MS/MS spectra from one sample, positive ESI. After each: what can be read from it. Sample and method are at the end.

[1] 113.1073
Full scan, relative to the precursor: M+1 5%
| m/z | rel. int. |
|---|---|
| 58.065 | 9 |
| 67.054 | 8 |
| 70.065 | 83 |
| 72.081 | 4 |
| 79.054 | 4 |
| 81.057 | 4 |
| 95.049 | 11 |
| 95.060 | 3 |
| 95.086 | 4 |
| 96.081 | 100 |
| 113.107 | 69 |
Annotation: Peaks explained: 96.081 C6H10N+, 70.065 C4H8N+. Ion formula C6H13N2+; adduct and structure open. Elutes at 608 s. Collision energy 40.

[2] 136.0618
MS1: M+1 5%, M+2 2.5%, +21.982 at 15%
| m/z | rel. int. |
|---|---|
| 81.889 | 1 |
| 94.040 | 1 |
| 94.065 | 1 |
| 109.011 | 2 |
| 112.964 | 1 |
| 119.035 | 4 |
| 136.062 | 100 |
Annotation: Ion formula C5H6N5+; adduct and structure open. Possibly formed in the source. Elutes at 604 s. Collision energy 40.

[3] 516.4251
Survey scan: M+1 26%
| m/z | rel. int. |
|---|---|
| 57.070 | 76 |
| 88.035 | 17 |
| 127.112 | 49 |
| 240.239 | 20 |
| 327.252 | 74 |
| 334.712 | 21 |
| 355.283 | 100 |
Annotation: Assigned ions: 355.283 C21H39O4+, 327.252 C19H35O4+, 127.112 C8H15O+, 57.070 C4H9+. Ion formula C29H58NO6+; adduct and structure open. Elutes at 608 s. Collision energy 40.

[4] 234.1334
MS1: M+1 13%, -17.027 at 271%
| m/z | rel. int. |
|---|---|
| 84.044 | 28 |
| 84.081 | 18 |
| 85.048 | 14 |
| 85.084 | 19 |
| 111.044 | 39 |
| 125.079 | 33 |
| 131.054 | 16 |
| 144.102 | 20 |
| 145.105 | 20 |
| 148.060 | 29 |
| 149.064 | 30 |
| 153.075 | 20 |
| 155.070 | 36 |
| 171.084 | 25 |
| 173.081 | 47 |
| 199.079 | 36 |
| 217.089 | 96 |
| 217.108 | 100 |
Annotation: Peaks explained: 217.108 C10H17O5+, 173.081 C8H13O4+. Ion formula C10H20NO5+; adduct and structure open. Elutes at 607 s. Collision energy 40.
Chance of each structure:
26% Hopantenic acid, CC(C)(CO)C(O)C(=O)NCCCC(=O)O as [M+H]+
17% Lactone G (AA-DEG), O=C1CCCCC(=O)OCCOCCO1 as [M+NH4]+
5% 2-amino-5-(5-hydroxypentoxy)-5-oxopentanoic acid, NC(CCC(=O)OCCCCCO)C(=O)O as [M+H]+
52% something else

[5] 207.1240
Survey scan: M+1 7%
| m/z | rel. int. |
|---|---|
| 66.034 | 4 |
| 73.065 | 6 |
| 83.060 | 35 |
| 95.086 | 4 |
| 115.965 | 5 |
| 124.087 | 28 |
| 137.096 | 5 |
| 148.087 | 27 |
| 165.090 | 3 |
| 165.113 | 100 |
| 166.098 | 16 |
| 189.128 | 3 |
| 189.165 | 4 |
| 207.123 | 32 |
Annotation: Assigned ions: 165.113 C8H13N4+, 148.087 C8H10N3+, 124.087 C6H10N3+, 83.060 C4H7N2+. Ion formula C10H15N4O+; adduct and structure open. Elutes at 602 s. Collision energy 40.

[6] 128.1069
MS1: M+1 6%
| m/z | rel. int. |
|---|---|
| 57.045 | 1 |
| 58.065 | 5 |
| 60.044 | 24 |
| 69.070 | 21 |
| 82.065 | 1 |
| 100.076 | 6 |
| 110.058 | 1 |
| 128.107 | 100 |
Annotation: Main product ions: 100.076 C5H10NO+, 82.065 C5H8N+, 69.070 C5H9+, 60.044 C2H6NO+, 58.065 C3H8N+. Ion formula C7H14NO+; adduct and structure open. Elutes at 613 s. Collision energy 40.

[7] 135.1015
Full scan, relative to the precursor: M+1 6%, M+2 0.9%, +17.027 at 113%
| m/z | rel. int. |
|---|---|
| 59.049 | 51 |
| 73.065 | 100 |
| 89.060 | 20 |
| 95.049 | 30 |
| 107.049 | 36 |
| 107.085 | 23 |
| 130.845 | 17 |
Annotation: Peaks explained: 89.060 C4H9O2+, 73.065 C4H9O+, 59.049 C3H7O+. Ion C6H15O3+, likely [M+H]+ of C6H14O3; structure open. Elutes at 604 s. Collision energy 40.

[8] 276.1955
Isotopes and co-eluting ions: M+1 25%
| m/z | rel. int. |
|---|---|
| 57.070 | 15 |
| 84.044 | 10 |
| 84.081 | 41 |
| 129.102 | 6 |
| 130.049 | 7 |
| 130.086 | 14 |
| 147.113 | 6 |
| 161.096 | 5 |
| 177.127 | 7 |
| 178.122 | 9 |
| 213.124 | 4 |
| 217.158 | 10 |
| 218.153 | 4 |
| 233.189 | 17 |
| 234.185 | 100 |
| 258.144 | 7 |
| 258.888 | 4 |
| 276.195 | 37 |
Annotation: Assigned ions: 234.185 C15H24NO+, 217.158 C15H21O+, 130.086 C6H12NO2+, 84.081 C5H10N+, 84.044 C4H6NO+, 57.070 C4H9+. Ion formula C17H26NO2+; adduct and structure open. Elutes at 615 s. Collision energy 40.
Chance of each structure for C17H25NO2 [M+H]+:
10% CC(C)(C)c1cc(C2CC(=O)N2)cc(C(C)(C)C)c1O (in silico)
3% 3-(3,5-ditert-butyl-2-hydroxyphenyl)prop-2-enamide, CC(C)(C)c1cc(C=CC(N)=O)c(O)c(C(C)(C)C)c1
87% something else

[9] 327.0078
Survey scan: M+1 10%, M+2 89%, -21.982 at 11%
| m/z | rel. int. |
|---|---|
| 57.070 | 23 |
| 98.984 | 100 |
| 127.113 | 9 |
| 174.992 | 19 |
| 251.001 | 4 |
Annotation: Ion formula C9H19Cl3O4P+; adduct and structure open. Elutes at 605 s. Collision energy 40.
Chance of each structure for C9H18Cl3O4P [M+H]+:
28% Tris(1-chloro-2-propyl)phosphate, CC(CCl)OP(=O)(OC(C)CCl)OC(C)CCl
5% bis(1-chloropropan-2-yl) 2-chloropropyl phosphate, CC(Cl)COP(=O)(OC(C)CCl)OC(C)CCl
4% Tris(2-chloropropyl) phosphate, CC(Cl)COP(=O)(OCC(C)Cl)OCC(C)Cl
63% something else

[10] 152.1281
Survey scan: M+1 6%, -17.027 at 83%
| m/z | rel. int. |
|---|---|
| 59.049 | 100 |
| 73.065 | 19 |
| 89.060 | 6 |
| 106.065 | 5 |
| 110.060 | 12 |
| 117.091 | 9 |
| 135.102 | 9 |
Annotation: Fragment formulas: 135.102 C6H15O3+, 117.091 C6H13O2+, 73.065 C4H9O+, 59.049 C3H7O+. Ion C6H18NO3+, likely [M+NH4]+ of C6H14O3; structure open. Elutes at 608 s. Collision energy 40.

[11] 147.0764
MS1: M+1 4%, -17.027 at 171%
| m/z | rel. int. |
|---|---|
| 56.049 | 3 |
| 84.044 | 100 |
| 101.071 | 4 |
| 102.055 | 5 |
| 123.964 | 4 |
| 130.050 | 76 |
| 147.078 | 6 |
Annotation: The precursor loses H3N (ammonia) to 130.050, CH3NO (formamide (or NH3 + CO)) to 102.055. Putatively Glutamine (C5H10N2O3, [M+H]+): NC(=O)CCC(N)C(=O)O. Elutes at 604 s. Collision energy 40.

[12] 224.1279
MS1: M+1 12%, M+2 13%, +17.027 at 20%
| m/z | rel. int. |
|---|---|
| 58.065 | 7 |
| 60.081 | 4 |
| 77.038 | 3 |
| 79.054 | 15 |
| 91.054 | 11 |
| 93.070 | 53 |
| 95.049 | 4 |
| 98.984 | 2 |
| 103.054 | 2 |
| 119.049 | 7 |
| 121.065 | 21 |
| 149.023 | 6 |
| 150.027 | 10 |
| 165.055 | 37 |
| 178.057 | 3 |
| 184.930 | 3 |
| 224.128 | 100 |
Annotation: Ion formula C12H18NO3+; adduct and structure open. Elutes at 605 s. Collision energy 40.
Chance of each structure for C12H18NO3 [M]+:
10% tyrosine betaine, C[N+](C)(C)C(Cc1ccc(O)cc1)C(=O)O
5% C[N+](C)(C)CC(OC(=O)O)c1ccccc1 (in silico)
85% something else

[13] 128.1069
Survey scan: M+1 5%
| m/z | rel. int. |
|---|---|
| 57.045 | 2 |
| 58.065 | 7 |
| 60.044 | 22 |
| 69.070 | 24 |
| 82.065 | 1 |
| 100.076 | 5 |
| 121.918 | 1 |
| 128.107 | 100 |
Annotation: Peaks explained: 69.070 C5H9+, 60.044 C2H6NO+, 58.065 C3H8N+. Ion formula C7H14NO+; adduct and structure open. Elutes at 603 s. Collision energy 40.

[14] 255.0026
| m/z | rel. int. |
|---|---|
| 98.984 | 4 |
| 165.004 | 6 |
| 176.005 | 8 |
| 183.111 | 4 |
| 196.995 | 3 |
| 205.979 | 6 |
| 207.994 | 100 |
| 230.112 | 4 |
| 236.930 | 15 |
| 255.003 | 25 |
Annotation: No confident match or formula. Elutes at 615 s. Collision energy 40.

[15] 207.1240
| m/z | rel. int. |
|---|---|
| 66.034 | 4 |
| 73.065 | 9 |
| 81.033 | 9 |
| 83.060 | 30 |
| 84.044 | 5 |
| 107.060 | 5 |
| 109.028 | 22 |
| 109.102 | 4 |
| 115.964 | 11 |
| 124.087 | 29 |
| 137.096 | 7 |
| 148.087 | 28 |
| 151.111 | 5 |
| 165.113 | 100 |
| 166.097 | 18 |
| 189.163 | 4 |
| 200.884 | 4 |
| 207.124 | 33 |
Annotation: Ion formula C10H15N4O+; adduct and structure open. Elutes at 616 s. Collision energy 40.

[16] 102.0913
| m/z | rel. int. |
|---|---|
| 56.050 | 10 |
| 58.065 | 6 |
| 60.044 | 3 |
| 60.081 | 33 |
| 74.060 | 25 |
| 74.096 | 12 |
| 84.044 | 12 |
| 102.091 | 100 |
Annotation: Main product ions: 74.060 C3H8NO+, 60.081 C3H10N+. Ion formula C5H12NO+; adduct and structure open. Class: Carboxylic acids and derivatives. Elutes at 610 s. Collision energy 40.

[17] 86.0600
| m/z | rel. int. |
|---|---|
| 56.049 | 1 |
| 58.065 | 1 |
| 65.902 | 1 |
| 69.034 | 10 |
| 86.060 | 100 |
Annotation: Peaks explained: 69.034 C4H5O+, 56.049 C3H6N+. Ion formula C4H8NO+; adduct and structure open. Elutes at 602 s. Collision energy 40.

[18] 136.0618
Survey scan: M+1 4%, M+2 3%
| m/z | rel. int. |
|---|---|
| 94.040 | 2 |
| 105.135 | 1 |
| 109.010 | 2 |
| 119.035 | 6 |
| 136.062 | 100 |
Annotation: Assigned ions: 119.035 C5H3N4+, 94.040 C4H4N3+. Ion formula C5H6N5+; adduct and structure open. Elutes at 615 s. Collision energy 40.

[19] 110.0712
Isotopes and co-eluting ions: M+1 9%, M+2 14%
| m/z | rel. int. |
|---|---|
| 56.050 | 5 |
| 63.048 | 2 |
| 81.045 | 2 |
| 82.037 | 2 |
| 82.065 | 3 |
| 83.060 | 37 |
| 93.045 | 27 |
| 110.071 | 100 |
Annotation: Assigned ions: 93.045 C5H5N2+, 83.060 C4H7N2+, 81.045 C4H5N2+, 56.050 C3H6N+. Ion formula C5H8N3+; adduct and structure open. Possibly formed in the source. Elutes at 603 s. Collision energy 40.

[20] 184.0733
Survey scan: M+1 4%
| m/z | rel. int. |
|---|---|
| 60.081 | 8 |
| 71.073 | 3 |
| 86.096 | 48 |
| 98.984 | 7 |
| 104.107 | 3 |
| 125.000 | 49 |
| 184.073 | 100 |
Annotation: Main product ions: 125.000 C2H6O4P+, 98.984 H4O4P+, 86.096 C5H12N+, 60.081 C3H10N+. Ion formula C5H15NO4P+; adduct and structure open. Elutes at 610 s. Collision energy 40.

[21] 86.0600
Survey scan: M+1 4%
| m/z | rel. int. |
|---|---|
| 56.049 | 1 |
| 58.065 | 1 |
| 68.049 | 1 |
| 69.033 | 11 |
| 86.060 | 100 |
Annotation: Fragment formulas: 69.033 C4H5O+, 68.049 C4H6N+, 58.065 C3H8N+. Ion formula C4H8NO+; adduct and structure open. Elutes at 614 s. Collision energy 40.

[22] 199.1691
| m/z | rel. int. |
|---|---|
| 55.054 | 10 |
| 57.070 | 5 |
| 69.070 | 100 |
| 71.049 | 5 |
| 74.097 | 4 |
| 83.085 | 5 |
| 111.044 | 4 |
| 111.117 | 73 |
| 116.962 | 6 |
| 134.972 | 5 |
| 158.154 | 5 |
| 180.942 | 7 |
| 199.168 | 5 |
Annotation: Main product ions: 111.117 C8H15+, 69.070 C5H9+, 55.054 C4H7+. Ion formula C12H23O2+; adduct and structure open. Elutes at 610 s. Collision energy 40.

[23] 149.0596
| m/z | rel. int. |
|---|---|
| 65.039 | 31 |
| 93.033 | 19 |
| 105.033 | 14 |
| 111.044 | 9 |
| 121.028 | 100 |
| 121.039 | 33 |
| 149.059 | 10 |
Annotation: Peaks explained: 121.028 C7H5O2+, 93.033 C6H5O+, 65.039 C5H5+. Ion formula C9H9O2+; adduct and structure open. Elutes at 615 s. Collision energy 40.
Chance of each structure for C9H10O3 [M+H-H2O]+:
20% Ethyl salicylate, CCOC(=O)c1ccccc1O
3% 2-Ethoxybenzoic acid, CCOc1ccccc1C(=O)O
77% something else

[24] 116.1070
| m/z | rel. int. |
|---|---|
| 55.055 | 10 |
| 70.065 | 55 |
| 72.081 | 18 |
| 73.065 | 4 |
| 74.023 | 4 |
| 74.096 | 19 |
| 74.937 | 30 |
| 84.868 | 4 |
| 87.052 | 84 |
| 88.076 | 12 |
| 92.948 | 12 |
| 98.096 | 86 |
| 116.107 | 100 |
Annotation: Fragments: 98.096 C6H12N+, 74.096 C4H12N+, 72.081 C4H10N+, 70.065 C4H8N+. Ion formula C6H14NO+; adduct and structure open. Elutes at 613 s. Collision energy 40.

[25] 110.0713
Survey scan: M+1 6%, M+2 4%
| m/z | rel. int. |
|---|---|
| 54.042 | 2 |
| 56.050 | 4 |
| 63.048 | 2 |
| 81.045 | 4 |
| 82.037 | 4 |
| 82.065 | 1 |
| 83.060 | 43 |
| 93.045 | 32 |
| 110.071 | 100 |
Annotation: Fragments: 93.045 C5H5N2+, 83.060 C4H7N2+, 81.045 C4H5N2+, 56.050 C3H6N+. Ion formula C5H8N3+; adduct and structure open. Possibly formed in the source. Elutes at 614 s. Collision energy 40.

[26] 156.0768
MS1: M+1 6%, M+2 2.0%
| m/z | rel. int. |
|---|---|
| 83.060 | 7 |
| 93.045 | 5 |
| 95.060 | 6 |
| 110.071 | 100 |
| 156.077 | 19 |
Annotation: The precursor loses CH2O2 (formic acid (or H2O + CO)) to 110.071. Characteristic ions: 110.071 histidine immonium. histidine, C6H9N3O2, [M+H]+, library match (level 2). SMILES NC(Cc1cnc[nH]1)C(=O)O. Elutes at 606 s. Collision energy 40.

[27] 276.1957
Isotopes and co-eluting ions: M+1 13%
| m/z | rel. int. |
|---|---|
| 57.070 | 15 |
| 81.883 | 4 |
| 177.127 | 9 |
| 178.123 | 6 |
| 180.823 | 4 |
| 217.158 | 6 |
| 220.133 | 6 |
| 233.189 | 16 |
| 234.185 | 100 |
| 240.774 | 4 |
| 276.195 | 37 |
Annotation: Assigned ions: 234.185 C15H24NO+, 233.189 C16H25O+, 220.133 C13H18NO2+, 217.158 C15H21O+, 177.127 C12H17O+, 57.070 C4H9+. Ion formula C17H26NO2+; adduct and structure open. Elutes at 603 s. Collision energy 40.

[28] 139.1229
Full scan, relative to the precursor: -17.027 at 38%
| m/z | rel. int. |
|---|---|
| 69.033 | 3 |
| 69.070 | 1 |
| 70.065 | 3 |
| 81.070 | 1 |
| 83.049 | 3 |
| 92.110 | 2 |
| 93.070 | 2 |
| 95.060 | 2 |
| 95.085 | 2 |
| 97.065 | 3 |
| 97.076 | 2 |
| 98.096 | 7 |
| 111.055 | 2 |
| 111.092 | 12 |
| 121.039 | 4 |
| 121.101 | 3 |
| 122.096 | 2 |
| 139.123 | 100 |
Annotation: Fragments: 111.092 C6H11N2+, 98.096 C6H12N+. Ion formula C8H15N2+; adduct and structure open. Elutes at 611 s. Collision energy 40.

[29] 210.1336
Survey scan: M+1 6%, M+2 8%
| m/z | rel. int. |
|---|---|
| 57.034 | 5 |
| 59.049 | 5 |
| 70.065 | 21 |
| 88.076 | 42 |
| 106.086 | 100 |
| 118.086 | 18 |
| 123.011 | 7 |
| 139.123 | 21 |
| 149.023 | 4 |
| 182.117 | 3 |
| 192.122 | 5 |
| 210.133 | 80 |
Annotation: Ion formula C8H20NO5+; adduct and structure open. Elutes at 615 s. Collision energy 40.

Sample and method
MS platform: Thermo Q Exactive HF-X Orbitrap
Run type: pooled QC
Method: data-dependent MS/MS, positive mode
Sample metadata: material: Brain; chromatography: HILIC; SeQuant ZIC- pHILIC (150 x 2.1mm,5um)
Title: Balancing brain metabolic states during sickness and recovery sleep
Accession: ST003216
